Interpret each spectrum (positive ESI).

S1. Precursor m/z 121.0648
91.0537:756[C7H7+ (loss of CH2O)] 93.0578:70 93.0694:296[C7H9+ (loss of CO)] 95.0486:999[C6H7O+ (loss of C2H2)] 102.9468:57 105.0441:248
Call: Composition C8H9O+; not identified further. Possibly formed in the source. Eluted at 814 s.

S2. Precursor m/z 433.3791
81.0695:63[C6H9+] 98.9839:57 123.1160:319[C9H15+] 133.8276:41 287.0369:54 294.2422:242[C18H32NO2+] 360.2887:999[C23H38NO2+ (loss of C4H11N)] 433.3784:188[precursor]
Call: Ion formula probably C27H49N2O2+. Eluted at 888 s.

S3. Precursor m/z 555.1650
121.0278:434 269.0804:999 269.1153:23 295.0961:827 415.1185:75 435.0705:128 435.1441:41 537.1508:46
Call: Unknown. Eluted at 781 s.

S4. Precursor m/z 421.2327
85.1011:38 141.0887:54[C6H14NaO2+] 146.9812:999[C2H5NaO4P+] 149.0227:198 150.0266:172 151.0278:74 203.0440:162[C6H13NaO4P+] 221.0544:597[C6H15NaO5P+] 321.1433:743 376.2588:190 421.2324:341[precursor]
Call: C18H39O7P, seen as [M+Na]+. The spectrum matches Tri(butoxyethyl)phosphate, CCCCOCCOP(=O)(OCCOCCCC)OCCOCCCC (MSI level 2). Belongs to Organic acids and derivatives > Organic phosphoric acids and derivatives. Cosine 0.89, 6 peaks. Eluted at 966 s.

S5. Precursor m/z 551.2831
193.8941:44 199.0210:64[C6H8NaO6+] 268.9710:40 291.0699:45[C11H15O9+] 364.6518:41 375.2502:446[C23H35O4+] 417.2612:119[C25H37O5+] 535.9623:51 551.2820:999[precursor]
Call: Likely formula C27H44O10 ([M+Na]+, ion C27H44NaO10+). Eluted at 898 s.

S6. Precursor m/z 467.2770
81.0691:33 83.0850:47[C6H11+] 85.1005:82[C6H13+] 92.8601:30 95.0848:130[C7H11+] 97.1009:36 98.9834:130[H4O4P+] 109.1007:79[C8H13+] 123.1166:40 136.9990:112[C3H6O4P+] 137.1310:34 155.0095:758[C3H8O5P+] 211.0363:35 313.2312:35 313.2729:999[C19H37O3+] 433.1964:29
Call: Composition C22H44O8P+; not identified further. Likely class: Glycerophospholipids. Eluted at 802 s.

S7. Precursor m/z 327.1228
95.0848:50[C7H11+] 119.0489:84[C8H7O+] 153.0551:48 179.0694:73[C10H11O3+] 181.0855:247[C10H13O3+] 209.0801:241[C11H13O4+] 254.0558:70 269.0803:999[C16H13O4+ (loss of C3H6O)] 309.1113:644[C19H17O4+ (loss of H2O)]
Call: Composition C19H19O5+; not identified further. Eluted at 799 s.

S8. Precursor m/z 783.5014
207.1125:73[C11H15N2O2+] 224.1392:43[C11H18N3O2+] 290.1856:24 308.1967:999[C18H28O4+•] 374.2436:481[C23H34O4+•] 392.2541:193
Call: Composition C42H67N6O8+; not identified further. Likely class: Benzene and substituted derivatives. This ion alone may not settle the call. Eluted at 917 s.

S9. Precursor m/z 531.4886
86.9646:24 88.0546:21 123.1160:350[C9H15+] 274.7205:22 368.7137:21 392.3514:284[C25H46NO2+] 430.4016:45[C29H52NO+] 458.3983:999[C30H52NO2+ (loss of C4H11N)] 531.4865:295[precursor]
Call: Level 4: C34H62N2O2 | [M+H]+. Eluted at 986 s.

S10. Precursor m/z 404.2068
83.0486:41[C5H7O+] 85.0279:23 93.0692:73[C7H9+] 105.0693:999[C8H9+] 111.0435:63[C6H7O2+] 119.0482:23 121.0641:661[C8H9O+] 129.0540:87[C6H9O3+] 147.0646:52[C6H11O4+]
Call: Composition C22H30NO6+; not identified further. Eluted at 815 s.

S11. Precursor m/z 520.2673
81.0692:135[C6H9+] 83.0846:32 88.0386:26 93.0691:83[C7H9+] 95.0847:145[C7H11+] 107.0847:78[C8H11+] 109.1004:97[C8H13+] 119.0848:38 121.1003:85[C9H13+] 123.1159:40 133.1002:35 135.1160:63[C10H15+] 145.1000:33 147.1160:23 149.1309:23 159.1162:25 161.1320:24 163.1478:27 173.0207:32 261.2202:29 335.2574:999[C21H35O3+] 348.2515:38
Call: Composition C24H43NO9P+; not identified further. Likely class: Glycerophospholipids. Eluted at 864 s.

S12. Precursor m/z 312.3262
88.0752:100[C4H10NO+] 102.0907:107[C5H12NO+] 253.2526:59 276.0488:53 312.3256:999[precursor]
Call: Likely formula C20H41NO ([M+H]+, ion C20H42NO+). Eluted at 910 s.
Chance of each structure for C20H41NO [M+H]+: 4-hexadecylmorpholine, CCCCCCCCCCCCCCCCN1CCOCC1: 48% | Icosanamide, CCCCCCCCCCCCCCCCCCCC(N)=O: 10% | 2-hexadecyloxazinane, CCCCCCCCCCCCCCCCN1CCCCO1: 7% | other: 35%

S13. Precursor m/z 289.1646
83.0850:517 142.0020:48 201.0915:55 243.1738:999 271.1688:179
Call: Unknown. Eluted at 901 s.

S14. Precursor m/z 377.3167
88.0810:58 94.0903:50 123.1161:287[C9H15+] 175.1770:64 238.1795:175[C14H24NO2+] 276.0656:72 304.2263:999[C19H30NO2+ (loss of C4H11N)] 377.3174:107[precursor]
Call: Likely formula C23H40N2O2 ([M+H]+, ion C23H41N2O2+). Eluted at 802 s.

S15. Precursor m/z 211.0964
86.0331:40 91.0536:882[C7H7+] 109.0641:88[C7H9O+] 109.9501:41 119.0485:999[C8H7O+ (loss of C3H8O3)] 119.9561:50 120.9646:60 147.0435:197[C9H7O2+ (loss of C2H8O2)]
Call: Likely formula C11H14O4 ([M+H]+, ion C11H15O4+). Eluted at 824 s.
Chance of each structure for C11H14O4 [M+H]+: methyl 3-(5-methoxy-4-oxocyclohex-2-en-1-yl)prop-2-enoate, COC(=O)C=CC1C=CC(=O)C(OC)C1: 9% | COC(=O)C=CC1CC1C=CC(=O)OC: 4% | other: 87%

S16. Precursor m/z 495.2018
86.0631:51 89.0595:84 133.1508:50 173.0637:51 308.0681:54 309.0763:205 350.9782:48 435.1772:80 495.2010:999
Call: Unknown. Eluted at 880 s.

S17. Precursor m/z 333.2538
81.1150:16 164.1974:17 166.1218:71[C10H16NO+] 187.1598:13 193.1337:30 194.1169:35[C11H16NO2+] 203.1170:17[C12H15N2O+] 237.0352:14 249.1954:189[C15H25N2O+ (loss of C5H8O)] 250.1534:22 250.1794:166[C15H24NO2+ (loss of C5H9N)] 259.1799:308[C16H23N2O+ (loss of C4H10O)] 277.1905:285[C16H25N2O2+ (loss of C4H8)] 315.2431:22 333.2532:999[precursor]
Call: Likely formula C20H32N2O2 ([M+H]+, ion C20H33N2O2+). Likely class: Benzene and substituted derivatives. Eluted at 928 s.
Chance of each structure for C20H32N2O2 [M+H]+: CC(C)(C)C(=O)Nc1cc(NC(=O)C(C)(C)C)cc(C(C)(C)C)c1 (in silico): 20% | other: 80%

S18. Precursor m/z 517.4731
81.0697:53[C6H9+] 95.0856:28 123.1165:870[C9H15+] 182.1183:24 196.1324:21 210.1479:26 378.3359:116[C24H44NO2+] 444.3826:999[C29H50NO2+ (loss of C4H11N)] 517.4717:521[precursor]
Call: Level 4: C33H60N2O2 | [M+H]+. Eluted at 971 s.

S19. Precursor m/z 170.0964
92.0489:439[C6H6N+ (loss of C6H6)] 93.0568:999[C6H7N+•] 128.0620:20 143.0854:27[C11H11+ (loss of HCN)] 152.0617:65 153.0695:65[C12H9+ (loss of NH3)] 170.0961:636[precursor]
Call: [M+H]+ of Diphenylamine (C12H11N); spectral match. c1ccccc1Nc1ccccc1. (Benzenoids > Benzene and substituted derivatives). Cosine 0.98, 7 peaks. Eluted at 899 s.

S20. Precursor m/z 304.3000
91.0537:999[C7H7+] 212.2367:938[C14H30N+ (loss of C7H8)] 241.0741:38 304.2994:468[precursor]
Call: Composition C21H38N+; not identified further. Likely class: Benzene and substituted derivatives. Eluted at 843 s.

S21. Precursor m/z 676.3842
107.0486:51[C7H7O+] 135.0798:999[C9H11O+] 173.0952:60[C12H13O+] 191.1049:27 209.1167:85[C12H17O3+] 241.1211:27 267.1389:33 325.1795:95 419.2220:165 457.2404:24
Call: Likely formula C40H50O8 ([M+NH4]+, ion C40H54NO8+). Likely class: Benzene and substituted derivatives. Eluted at 940 s.

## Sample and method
Organism: Sorghum bicolor
Mass spectrometer: Orbitrap Fusion
Method: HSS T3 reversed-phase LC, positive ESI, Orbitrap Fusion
Strain: accession PI56
Material: root
Project: Sorghum Root Metabolomics
Tags: Sorghum, root, plant
